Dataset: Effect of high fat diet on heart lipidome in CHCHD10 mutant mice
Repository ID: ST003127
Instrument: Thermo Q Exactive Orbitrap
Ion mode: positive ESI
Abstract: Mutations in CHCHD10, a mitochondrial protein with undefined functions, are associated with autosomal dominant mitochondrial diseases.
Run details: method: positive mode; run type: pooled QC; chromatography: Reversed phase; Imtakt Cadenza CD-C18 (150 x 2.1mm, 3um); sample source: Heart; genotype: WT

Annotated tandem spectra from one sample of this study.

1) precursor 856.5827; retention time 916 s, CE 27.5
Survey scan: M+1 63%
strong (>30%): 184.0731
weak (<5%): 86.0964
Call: [M+H]+ of PC 42:9, C50H82NO8P. Confidence 0.97.
Peak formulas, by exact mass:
86.0964: C5H12N+

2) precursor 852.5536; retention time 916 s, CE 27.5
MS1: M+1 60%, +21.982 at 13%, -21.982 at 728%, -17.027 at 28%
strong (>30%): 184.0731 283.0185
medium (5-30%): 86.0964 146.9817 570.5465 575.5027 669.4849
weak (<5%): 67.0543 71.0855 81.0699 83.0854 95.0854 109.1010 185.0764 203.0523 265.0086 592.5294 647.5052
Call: No confident match or formula.

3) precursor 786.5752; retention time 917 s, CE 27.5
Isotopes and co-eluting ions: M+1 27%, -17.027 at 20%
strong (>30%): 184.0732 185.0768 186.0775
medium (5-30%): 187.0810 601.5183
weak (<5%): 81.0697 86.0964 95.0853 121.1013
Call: Not annotated.

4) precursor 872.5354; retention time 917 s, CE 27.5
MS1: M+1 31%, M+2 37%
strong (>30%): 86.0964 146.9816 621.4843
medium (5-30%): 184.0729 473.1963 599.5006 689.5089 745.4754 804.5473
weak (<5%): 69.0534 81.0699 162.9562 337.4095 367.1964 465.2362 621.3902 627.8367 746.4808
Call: Unassigned.

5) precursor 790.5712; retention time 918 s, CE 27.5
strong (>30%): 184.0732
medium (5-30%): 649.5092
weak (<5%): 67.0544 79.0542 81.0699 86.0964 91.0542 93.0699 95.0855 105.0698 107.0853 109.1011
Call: [M+H]+ of PC O-38:7, C46H80NO7P. Confidence 0.91.
Peak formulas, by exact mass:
95.0855: C7H11+
81.0699: C6H9+
67.0544: C5H7+

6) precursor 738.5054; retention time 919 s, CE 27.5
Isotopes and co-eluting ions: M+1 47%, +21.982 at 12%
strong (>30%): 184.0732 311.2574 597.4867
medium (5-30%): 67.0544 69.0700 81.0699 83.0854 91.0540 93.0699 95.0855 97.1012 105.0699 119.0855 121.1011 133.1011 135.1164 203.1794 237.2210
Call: Composition C41H73NO8P+; not identified further. Likely class: Glycerophospholipids. Confidence 0.99.
Peak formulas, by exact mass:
597.4867: C39H65O4+
311.2574: C19H35O3+
237.2210: C16H29O+
203.1794: C15H23+
135.1164: C10H15+
133.1011: C10H13+
121.1011: C9H13+
119.0855: C9H11+
105.0699: C8H9+
97.1012: C7H13+
95.0855: C7H11+
93.0699: C7H9+
91.0540: C7H7+
83.0854: C6H11+
81.0699: C6H9+
69.0700: C5H9+
67.0544: C5H7+

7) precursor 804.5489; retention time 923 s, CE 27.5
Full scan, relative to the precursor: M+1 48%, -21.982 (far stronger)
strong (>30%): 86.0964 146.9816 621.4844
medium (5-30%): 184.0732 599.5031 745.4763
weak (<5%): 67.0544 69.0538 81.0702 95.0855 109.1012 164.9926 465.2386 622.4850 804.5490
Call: Composition C44H80NNaO8P+; not identified further. Likely class: Glycerophospholipids. Confidence 1.00.
Peak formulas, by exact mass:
804.5490: C44H80NNaO8P+ (precursor)
745.4763: C41H71NaO8P+
146.9816: C2H5NaO4P+
86.0964: C5H12N+

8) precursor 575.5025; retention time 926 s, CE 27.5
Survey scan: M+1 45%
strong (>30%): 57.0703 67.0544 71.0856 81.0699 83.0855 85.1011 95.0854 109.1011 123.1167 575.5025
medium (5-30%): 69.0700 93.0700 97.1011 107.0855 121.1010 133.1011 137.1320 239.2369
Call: Composition C37H67O4+; not identified further. Likely class: Glycerolipids. Confidence 1.00.
Peak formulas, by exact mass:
575.5025: C37H67O4+ (precursor)
239.2369: C16H31O+
137.1320: C10H17+
133.1011: C10H13+
123.1167: C9H15+
121.1010: C9H13+
109.1011: C8H13+
107.0855: C8H11+
97.1011: C7H13+
95.0854: C7H11+
93.0700: C7H9+
85.1011: C6H13+
83.0855: C6H11+
81.0699: C6H9+
71.0856: C5H11+
69.0700: C5H9+
67.0544: C5H7+
57.0703: C4H9+

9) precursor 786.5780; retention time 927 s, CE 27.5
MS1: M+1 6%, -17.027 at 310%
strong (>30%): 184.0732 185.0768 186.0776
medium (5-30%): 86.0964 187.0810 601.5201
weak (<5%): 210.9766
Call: Not annotated.

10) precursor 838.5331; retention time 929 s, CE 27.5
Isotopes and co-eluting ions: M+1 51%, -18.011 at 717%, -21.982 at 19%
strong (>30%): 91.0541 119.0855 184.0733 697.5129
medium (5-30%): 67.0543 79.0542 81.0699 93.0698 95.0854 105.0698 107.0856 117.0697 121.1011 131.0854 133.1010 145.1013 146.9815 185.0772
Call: Composition C49H77NO8P+; not identified further. Likely class: Glycerophospholipids. Confidence 0.92.
Peak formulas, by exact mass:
145.1013: C11H13+
133.1010: C10H13+
131.0854: C10H11+
121.1011: C9H13+
119.0855: C9H11+
117.0697: C9H9+
107.0856: C8H11+
105.0698: C8H9+
95.0854: C7H11+
93.0698: C7H9+
91.0541: C7H7+
81.0699: C6H9+
79.0542: C6H7+
67.0543: C5H7+

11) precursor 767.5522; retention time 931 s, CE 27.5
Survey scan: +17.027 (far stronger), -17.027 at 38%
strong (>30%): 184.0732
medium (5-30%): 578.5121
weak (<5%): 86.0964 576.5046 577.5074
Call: No confident match or formula.

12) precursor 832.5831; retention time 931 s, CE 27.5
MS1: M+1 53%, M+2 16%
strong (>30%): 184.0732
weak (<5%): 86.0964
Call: Ion C48H83NO8P+, likely [M+H]+ of C48H82NO8P; structure open. Likely class: Glycerophospholipids. Confidence 0.99.

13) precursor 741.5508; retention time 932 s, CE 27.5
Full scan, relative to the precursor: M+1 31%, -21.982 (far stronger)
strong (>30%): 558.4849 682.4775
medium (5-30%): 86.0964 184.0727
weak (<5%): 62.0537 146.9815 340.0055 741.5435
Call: Ion C39H79N2NaO7P+, likely [M+Na]+ of C39H79N2O7P; structure open. Likely class: Sphingolipids. Confidence 0.97.
Peak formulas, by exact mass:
741.5435: C39H79N2NaO7P+ (precursor)
682.4775: C36H70NNaO7P+
558.4849: C34H65NNaO3+
86.0964: C5H12N+

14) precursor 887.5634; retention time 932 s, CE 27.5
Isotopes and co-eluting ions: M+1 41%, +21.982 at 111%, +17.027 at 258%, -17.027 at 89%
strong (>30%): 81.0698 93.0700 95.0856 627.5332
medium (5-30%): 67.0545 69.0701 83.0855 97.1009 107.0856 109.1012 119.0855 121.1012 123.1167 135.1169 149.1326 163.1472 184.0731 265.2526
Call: Ion C47H84O13P+, likely [M+H]+ of C47H83O13P; structure open. Likely class: Glycerophospholipids. Confidence 0.94.
Peak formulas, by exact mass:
627.5332: C41H71O4+
265.2526: C18H33O+
163.1472: C12H19+
149.1326: C11H17+
135.1169: C10H15+
123.1167: C9H15+
121.1012: C9H13+
119.0855: C9H11+
109.1012: C8H13+
107.0856: C8H11+
97.1009: C7H13+
95.0856: C7H11+
93.0700: C7H9+
83.0855: C6H11+
81.0698: C6H9+
69.0701: C5H9+
67.0545: C5H7+

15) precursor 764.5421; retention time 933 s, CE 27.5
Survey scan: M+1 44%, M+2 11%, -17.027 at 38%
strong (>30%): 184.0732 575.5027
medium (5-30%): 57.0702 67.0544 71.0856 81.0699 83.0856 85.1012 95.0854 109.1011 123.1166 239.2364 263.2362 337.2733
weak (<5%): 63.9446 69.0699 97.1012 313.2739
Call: Lipid: PG 34:2 (C40H75O10P, [M+NH4]+).
Peak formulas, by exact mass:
575.5027: C37H67O4+
337.2733: C21H37O3+
313.2739: C19H37O3+
263.2362: C18H31O+
239.2364: C16H31O+
123.1166: C9H15+
109.1011: C8H13+
97.1012: C7H13+
95.0854: C7H11+
85.1012: C6H13+
83.0856: C6H11+
81.0699: C6H9+
71.0856: C5H11+
69.0699: C5H9+
67.0544: C5H7+
57.0702: C4H9+

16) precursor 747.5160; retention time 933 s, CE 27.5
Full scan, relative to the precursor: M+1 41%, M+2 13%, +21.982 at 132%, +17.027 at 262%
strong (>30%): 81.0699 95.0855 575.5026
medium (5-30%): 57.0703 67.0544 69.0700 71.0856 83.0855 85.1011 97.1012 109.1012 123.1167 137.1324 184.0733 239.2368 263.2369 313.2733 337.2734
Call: Ion C40H76O10P+, likely [M+H]+ of C40H75O10P; structure open. Likely class: Glycerophospholipids. Confidence 0.94.
Peak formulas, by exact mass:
575.5026: C37H67O4+
337.2734: C21H37O3+
313.2733: C19H37O3+
263.2369: C18H31O+
239.2368: C16H31O+
137.1324: C10H17+
123.1167: C9H15+
109.1012: C8H13+
97.1012: C7H13+
95.0855: C7H11+
85.1011: C6H13+
83.0855: C6H11+
81.0699: C6H9+
71.0856: C5H11+
69.0700: C5H9+
67.0544: C5H7+
57.0703: C4H9+

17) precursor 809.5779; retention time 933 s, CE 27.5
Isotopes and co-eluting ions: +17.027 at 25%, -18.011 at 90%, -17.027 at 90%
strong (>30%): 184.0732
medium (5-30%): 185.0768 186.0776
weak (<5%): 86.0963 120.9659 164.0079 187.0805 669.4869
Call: Unassigned.

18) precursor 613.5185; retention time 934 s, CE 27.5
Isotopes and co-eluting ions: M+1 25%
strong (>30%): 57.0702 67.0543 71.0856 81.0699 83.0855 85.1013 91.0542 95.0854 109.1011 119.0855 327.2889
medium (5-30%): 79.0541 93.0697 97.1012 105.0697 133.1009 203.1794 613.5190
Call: Composition C40H69O4+; not identified further. Likely class: Glycerolipids. Confidence 1.00.
Peak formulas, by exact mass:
613.5190: C40H69O4+ (precursor)
327.2889: C20H39O3+
203.1794: C15H23+
133.1009: C10H13+
119.0855: C9H11+
109.1011: C8H13+
105.0697: C8H9+
97.1012: C7H13+
95.0854: C7H11+
93.0697: C7H9+
91.0542: C7H7+
85.1013: C6H13+
83.0855: C6H11+
81.0699: C6H9+
79.0541: C6H7+
71.0856: C5H11+
67.0543: C5H7+
57.0702: C4H9+

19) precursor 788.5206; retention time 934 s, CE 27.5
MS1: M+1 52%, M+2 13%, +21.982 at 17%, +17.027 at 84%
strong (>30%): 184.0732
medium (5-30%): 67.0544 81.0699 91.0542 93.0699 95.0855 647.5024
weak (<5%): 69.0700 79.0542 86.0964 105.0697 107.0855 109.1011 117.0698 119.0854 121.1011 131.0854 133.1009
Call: Composition C45H75NO8P+; not identified further. Likely class: Glycerophospholipids. Confidence 1.00.
Peak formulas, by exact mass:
647.5024: C43H67O4+
95.0855: C7H11+
93.0699: C7H9+
91.0542: C7H7+
86.0964: C5H12N+
81.0699: C6H9+
79.0542: C6H7+
67.0544: C5H7+

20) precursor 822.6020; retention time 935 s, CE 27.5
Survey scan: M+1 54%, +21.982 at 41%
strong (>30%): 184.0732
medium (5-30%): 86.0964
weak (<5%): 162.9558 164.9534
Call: Composition C47H85NO8P+; not identified further. Likely class: Glycerophospholipids. Confidence 0.99.
Peak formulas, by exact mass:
86.0964: C5H12N+

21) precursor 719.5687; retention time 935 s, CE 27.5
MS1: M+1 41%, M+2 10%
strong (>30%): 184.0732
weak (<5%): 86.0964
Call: Ion C39H80N2O7P+, likely [M+H]+ of C39H79N2O7P; structure open. Confidence 0.91.

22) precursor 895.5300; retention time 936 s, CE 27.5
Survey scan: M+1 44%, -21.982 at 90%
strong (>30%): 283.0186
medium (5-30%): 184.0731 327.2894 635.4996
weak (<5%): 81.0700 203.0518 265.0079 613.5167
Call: Ion C46H81NaO13P+, likely [M+Na]+ of C46H81O13P; structure open. Likely class: Glycerophospholipids. Confidence 0.95.
Peak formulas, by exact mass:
327.2894: C20H39O3+
283.0186: C6H13NaO9P+

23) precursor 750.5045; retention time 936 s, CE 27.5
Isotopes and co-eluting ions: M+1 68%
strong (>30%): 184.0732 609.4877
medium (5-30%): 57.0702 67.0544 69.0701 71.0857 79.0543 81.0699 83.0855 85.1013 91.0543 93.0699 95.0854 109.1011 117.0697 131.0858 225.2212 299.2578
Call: Composition C42H73NO8P+; not identified further. Likely class: Glycerophospholipids. Confidence 1.00.
Peak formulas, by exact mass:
609.4877: C40H65O4+
299.2578: C18H35O3+
225.2212: C15H29O+
131.0858: C10H11+
117.0697: C9H9+
109.1011: C8H13+
95.0854: C7H11+
93.0699: C7H9+
91.0543: C7H7+
85.1013: C6H13+
83.0855: C6H11+
81.0699: C6H9+
79.0543: C6H7+
71.0857: C5H11+
69.0701: C5H9+
67.0544: C5H7+
57.0702: C4H9+

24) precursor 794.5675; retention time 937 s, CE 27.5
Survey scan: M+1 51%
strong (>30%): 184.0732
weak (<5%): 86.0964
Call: Ion C45H81NO8P+, likely [M+H]+ of C45H80NO8P; structure open. Likely class: Glycerophospholipids. Confidence 1.00.

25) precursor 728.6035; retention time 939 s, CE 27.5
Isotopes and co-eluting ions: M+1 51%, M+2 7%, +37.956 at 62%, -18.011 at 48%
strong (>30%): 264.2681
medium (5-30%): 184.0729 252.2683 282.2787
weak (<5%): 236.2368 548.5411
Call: Level 3: HexCer 18:1;O2/18:0 | C42H81NO8 | [M+H]+.
Peak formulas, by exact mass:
548.5411: C36H70NO2+
282.2787: C18H36NO+
264.2681: C18H34N+
252.2683: C17H34N+
236.2368: C16H30N+

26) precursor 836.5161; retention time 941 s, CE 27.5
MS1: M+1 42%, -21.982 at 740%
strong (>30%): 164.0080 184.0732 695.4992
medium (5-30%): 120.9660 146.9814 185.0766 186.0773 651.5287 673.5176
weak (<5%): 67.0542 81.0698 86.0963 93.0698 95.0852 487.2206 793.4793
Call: Composition C47H76NNaO8P+; not identified further. Likely class: Glycerophospholipids. Another ion of the same compound would help confirm this. Confidence 0.94.
Peak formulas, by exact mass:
164.0080: C2H8NNaO4P+
146.9814: C2H5NaO4P+
86.0963: C5H12N+

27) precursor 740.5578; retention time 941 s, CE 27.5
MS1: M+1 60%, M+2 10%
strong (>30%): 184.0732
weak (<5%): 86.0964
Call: Composition C42H79NO7P+; not identified further. Likely class: Glycerophospholipids. Confidence 0.96.
Peak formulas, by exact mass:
86.0964: C5H12N+

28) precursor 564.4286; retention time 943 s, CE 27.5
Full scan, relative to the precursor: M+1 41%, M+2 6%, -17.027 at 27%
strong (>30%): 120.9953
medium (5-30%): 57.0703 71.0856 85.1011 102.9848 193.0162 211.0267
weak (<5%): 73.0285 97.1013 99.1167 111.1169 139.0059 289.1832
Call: Composition C30H62NO6S+; not identified further. Confidence 0.97.
Peak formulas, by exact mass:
211.0267: C6H11O6S+
193.0162: C6H9O5S+
120.9953: C3H5O3S+
111.1169: C8H15+
102.9848: C3H3O2S+
97.1013: C7H13+
85.1011: C6H13+
71.0856: C5H11+
57.0703: C4H9+

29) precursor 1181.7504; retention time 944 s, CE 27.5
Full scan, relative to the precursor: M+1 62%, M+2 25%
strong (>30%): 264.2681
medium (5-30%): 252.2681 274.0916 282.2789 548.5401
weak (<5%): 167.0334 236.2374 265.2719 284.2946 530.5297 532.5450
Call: Composition C59H109N2O21+; not identified further. Likely class: Sphingolipids. Confidence 0.98.
Peak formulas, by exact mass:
282.2789: C18H36NO+
274.0916: C11H16NO7+
264.2681: C18H34N+
252.2681: C17H34N+
236.2374: C16H30N+
